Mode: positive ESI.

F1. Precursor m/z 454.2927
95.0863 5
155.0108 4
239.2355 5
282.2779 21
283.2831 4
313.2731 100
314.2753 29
lysophosphatidylethanolamine; LPE 16:0; C21H44NO7P; [M+H]+. Retention time: 6.4 min.
Assigned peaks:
  m/z 95.0863 C7H11+
  m/z 155.0108 C3H8O5P+
  m/z 239.2355 C16H31O+
  m/z 282.2779 C18H36NO+
  m/z 313.2731 C19H37O3+

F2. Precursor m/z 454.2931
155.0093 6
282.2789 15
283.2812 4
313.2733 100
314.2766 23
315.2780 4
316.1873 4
lysophosphatidylethanolamine; LPE 16:0; C21H44NO7P; [M+H]+. Retention time: 6.4 min.
Assigned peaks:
  m/z 155.0093 C3H8O5P+
  m/z 282.2789 C18H36NO+
  m/z 313.2733 C19H37O3+
  m/z 316.1873 C12H31NO6P+

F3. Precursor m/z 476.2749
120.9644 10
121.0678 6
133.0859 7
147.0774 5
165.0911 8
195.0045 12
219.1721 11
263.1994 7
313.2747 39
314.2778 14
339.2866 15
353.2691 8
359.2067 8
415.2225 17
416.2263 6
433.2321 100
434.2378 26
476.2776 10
C21H44NO7P, [M+Na]+: LPE 16:0 or an isomer (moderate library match). (lysophosphatidylethanolamine). Retention time: 6.4 min.
Assigned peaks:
  m/z 313.2747 C19H37O3+
  m/z 415.2225 C19H37NaO6P+
  m/z 433.2321 C19H39NaO7P+
  m/z 476.2776 precursor

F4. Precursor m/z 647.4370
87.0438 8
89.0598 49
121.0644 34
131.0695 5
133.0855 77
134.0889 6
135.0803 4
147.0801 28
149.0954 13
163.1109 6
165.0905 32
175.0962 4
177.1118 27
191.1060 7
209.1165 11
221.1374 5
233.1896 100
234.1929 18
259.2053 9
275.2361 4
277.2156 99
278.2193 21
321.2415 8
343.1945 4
C34H63O11+; most likely C34H62O11 as [M+H]+. No structure assigned. Retention time: 6.6 min.
Assigned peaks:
  m/z 87.0438 C4H7O2+
  m/z 89.0598 C4H9O2+
  m/z 121.0644 C8H9O+
  m/z 131.0695 C6H11O3+
  m/z 133.0855 C6H13O3+
  m/z 135.0803 C9H11O+
  m/z 147.0801 C10H11O+
  m/z 149.0954 C10H13O+
  m/z 163.1109 C11H15O+
  m/z 165.0905 C10H13O2+
  m/z 175.0962 C8H15O4+
  m/z 177.1118 C8H17O4+
  m/z 191.1060 C12H15O2+
  m/z 209.1165 C12H17O3+
  m/z 221.1374 C10H21O5+
  m/z 233.1896 C16H25O+
  m/z 259.2053 C18H27O+
  m/z 275.2361 C19H31O+
  m/z 277.2156 C18H29O2+
  m/z 321.2415 C20H33O3+
  m/z 343.1945 C14H31O9+
Structure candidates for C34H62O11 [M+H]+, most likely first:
  Oxtoxynol-10, CC(C)(C)CC(C)(C)c1ccc(OCCOCCOCCOCCOCCOCCOCCOCCOCCOCCO)cc1 (0.45)
  CCCCCCCCc1ccc(OCCOCCOCCOCCOCCOCCOCCOCCOCCOCCO)cc1 (0.10)
  CC(C)(C)CC(C)(C)c1ccccc1OCCOCCOCCOCCOCCOCCOCCOCCOCCOCCO (0.04)
  none of these (0.41)

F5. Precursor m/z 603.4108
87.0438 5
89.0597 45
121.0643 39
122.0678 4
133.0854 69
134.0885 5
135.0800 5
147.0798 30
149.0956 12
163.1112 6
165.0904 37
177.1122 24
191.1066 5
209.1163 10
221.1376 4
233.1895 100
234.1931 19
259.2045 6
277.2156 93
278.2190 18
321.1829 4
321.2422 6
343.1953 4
The ion is C32H59O10+. Likely class: Benzene and substituted derivatives. Retention time: 6.6 min.
Assigned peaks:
  m/z 87.0438 C4H7O2+
  m/z 89.0597 C4H9O2+
  m/z 121.0643 C8H9O+
  m/z 133.0854 C6H13O3+
  m/z 135.0800 C9H11O+
  m/z 147.0798 C10H11O+
  m/z 149.0956 C10H13O+
  m/z 163.1112 C11H15O+
  m/z 165.0904 C10H13O2+
  m/z 177.1122 C8H17O4+
  m/z 191.1066 C12H15O2+
  m/z 209.1163 C12H17O3+
  m/z 221.1376 C10H21O5+
  m/z 233.1895 C16H25O+
  m/z 259.2045 C18H27O+
  m/z 277.2156 C18H29O2+
  m/z 321.1829 C22H25O2+
  m/z 321.2422 C20H33O3+
  m/z 343.1953 C14H31O9+

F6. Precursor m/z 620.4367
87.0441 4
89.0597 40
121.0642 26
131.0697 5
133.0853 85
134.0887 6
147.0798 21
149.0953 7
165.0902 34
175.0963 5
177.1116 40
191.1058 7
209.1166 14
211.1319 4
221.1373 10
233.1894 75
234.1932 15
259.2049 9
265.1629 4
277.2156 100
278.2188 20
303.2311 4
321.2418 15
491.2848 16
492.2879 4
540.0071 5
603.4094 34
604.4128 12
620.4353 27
C32H62NO10+; most likely C32H58O10 as [M+NH4]+. No structure assigned. Likely class: Benzene and substituted derivatives. Retention time: 6.7 min.
Assigned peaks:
  m/z 87.0441 C4H7O2+
  m/z 89.0597 C4H9O2+
  m/z 121.0642 C8H9O+
  m/z 131.0697 C6H11O3+
  m/z 133.0853 C6H13O3+
  m/z 147.0798 C10H11O+
  m/z 149.0953 C10H13O+
  m/z 165.0902 C10H13O2+
  m/z 175.0963 C8H15O4+
  m/z 177.1116 C8H17O4+
  m/z 191.1058 C12H15O2+
  m/z 209.1166 C12H17O3+
  m/z 211.1319 C12H19O3+
  m/z 221.1373 C10H21O5+
  m/z 233.1894 C16H25O+
  m/z 259.2049 C18H27O+
  m/z 265.1629 C12H25O6+
  m/z 277.2156 C18H29O2+
  m/z 303.2311 C20H31O2+
  m/z 321.2418 C20H33O3+
  m/z 491.2848 C24H43O10+
  m/z 603.4094 C32H59O10+
  m/z 620.4353 precursor
Structure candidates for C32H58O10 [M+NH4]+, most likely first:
  Igepal CA, CC(C)(C)CC(C)(C)c1ccc(OCCOCCOCCOCCOCCOCCOCCOCCOCCO)cc1 (0.44)
  CCCCCCCCc1ccc(OCCOCCOCCOCCOCCOCCOCCOCCOCCO)cc1 (0.14)
  none of these (0.42)

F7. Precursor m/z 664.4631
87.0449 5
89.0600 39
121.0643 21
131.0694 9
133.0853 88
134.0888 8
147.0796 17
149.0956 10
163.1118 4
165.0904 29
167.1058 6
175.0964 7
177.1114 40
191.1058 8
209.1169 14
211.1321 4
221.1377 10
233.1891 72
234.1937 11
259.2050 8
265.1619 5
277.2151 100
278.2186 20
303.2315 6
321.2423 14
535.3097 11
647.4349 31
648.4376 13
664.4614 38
C34H66NO11+; most likely C34H62O11 as [M+NH4]+. No structure assigned. Retention time: 6.7 min.
Assigned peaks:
  m/z 87.0449 C4H7O2+
  m/z 89.0600 C4H9O2+
  m/z 121.0643 C8H9O+
  m/z 131.0694 C6H11O3+
  m/z 133.0853 C6H13O3+
  m/z 147.0796 C10H11O+
  m/z 149.0956 C10H13O+
  m/z 163.1118 C11H15O+
  m/z 165.0904 C10H13O2+
  m/z 167.1058 C10H15O2+
  m/z 175.0964 C8H15O4+
  m/z 177.1114 C8H17O4+
  m/z 191.1058 C12H15O2+
  m/z 209.1169 C12H17O3+
  m/z 211.1321 C12H19O3+
  m/z 221.1377 C10H21O5+
  m/z 233.1891 C16H25O+
  m/z 259.2050 C18H27O+
  m/z 265.1619 C12H25O6+
  m/z 277.2151 C18H29O2+
  m/z 303.2315 C20H31O2+
  m/z 321.2423 C20H33O3+
  m/z 535.3097 C26H47O11+
  m/z 647.4349 C34H63O11+
  m/z 664.4614 precursor
Structure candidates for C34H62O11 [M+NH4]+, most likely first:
  Oxtoxynol-10, CC(C)(C)CC(C)(C)c1ccc(OCCOCCOCCOCCOCCOCCOCCOCCOCCOCCO)cc1 (0.47)
  CCCCCCCCc1ccc(OCCOCCOCCOCCOCCOCCOCCOCCOCCOCCO)cc1 (0.09)
  CCCCCC(C)(C)c1ccc(OCCOCCOCCOCCOCCOCCOCCOCCOCCOCCO)cc1 (0.03)
  none of these (0.41)

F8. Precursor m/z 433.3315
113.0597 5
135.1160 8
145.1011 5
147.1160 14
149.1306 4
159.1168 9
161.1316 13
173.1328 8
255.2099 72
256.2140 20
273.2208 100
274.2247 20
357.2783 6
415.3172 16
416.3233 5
The ion is C27H45O4+. Retention time: 6.9 min.
Assigned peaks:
  m/z 113.0597 C6H9O2+
  m/z 135.1160 C10H15+
  m/z 145.1011 C11H13+
  m/z 147.1160 C11H15+
  m/z 159.1168 C12H15+
  m/z 161.1316 C12H17+
  m/z 173.1328 C13H17+
  m/z 255.2099 C19H27+
  m/z 273.2208 C19H29O+
  m/z 357.2783 C24H37O2+
  m/z 415.3172 C27H43O3+

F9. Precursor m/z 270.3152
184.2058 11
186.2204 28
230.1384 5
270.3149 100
The ion is C18H40N+. Likely class: Organonitrogen compounds. Retention time: 10.8 min.
Assigned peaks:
  m/z 184.2058 C12H26N+
  m/z 186.2204 C12H28N+
  m/z 270.3149 precursor

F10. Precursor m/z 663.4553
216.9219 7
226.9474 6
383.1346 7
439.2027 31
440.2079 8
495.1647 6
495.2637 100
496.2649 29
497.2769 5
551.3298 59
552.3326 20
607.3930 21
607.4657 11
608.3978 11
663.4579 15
Neutral formula C42H63O4P ([M+H]+); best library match Tris(2,4-di-tert-butylphenyl)phosphate, SMILES CC(C)(C)c1ccc(OP(=O)(Oc2ccc(C(C)(C)C)cc2C(C)(C)C)Oc2ccc(C(C)(C)C)cc2C(C)(C)C)c(C(C)(C)C)c1. Class: Organic phosphoric acids and derivatives. Retention time: 10.9 min.
Assigned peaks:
  m/z 439.2027 C26H32O4P+
  m/z 495.2637 C30H40O4P+
  m/z 497.2769 C30H42O4P+
  m/z 551.3298 C34H48O4P+
  m/z 607.3930 C38H56O4P+
  m/z 663.4579 precursor

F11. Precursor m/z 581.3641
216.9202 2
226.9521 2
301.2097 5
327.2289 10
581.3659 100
C30H54NaO9+; most likely C30H54O9 as [M+Na]+. No structure assigned. Another ion of the same compound would help confirm this. Retention time: 11.5 min.
Assigned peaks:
  m/z 327.2289 C20H32NaO2+
  m/z 581.3659 precursor

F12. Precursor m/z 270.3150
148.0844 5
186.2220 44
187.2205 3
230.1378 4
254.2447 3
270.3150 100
The ion is C18H40N+. Likely class: Organonitrogen compounds. Retention time: 12.1 min.
Assigned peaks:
  m/z 186.2220 C12H28N+
  m/z 270.3150 precursor

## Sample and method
Species: Homo sapiens
MS platform: maXis
Study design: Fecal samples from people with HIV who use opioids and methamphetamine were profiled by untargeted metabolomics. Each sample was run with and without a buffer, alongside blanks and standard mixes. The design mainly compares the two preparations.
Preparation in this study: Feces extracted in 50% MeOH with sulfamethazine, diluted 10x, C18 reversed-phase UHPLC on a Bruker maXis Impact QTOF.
Treatment: with buffer
Method: C18 RP-UHPLC, Bruker maXis Impact
Clinical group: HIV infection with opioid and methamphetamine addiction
Extract: 50% methanol
Material: feces
Data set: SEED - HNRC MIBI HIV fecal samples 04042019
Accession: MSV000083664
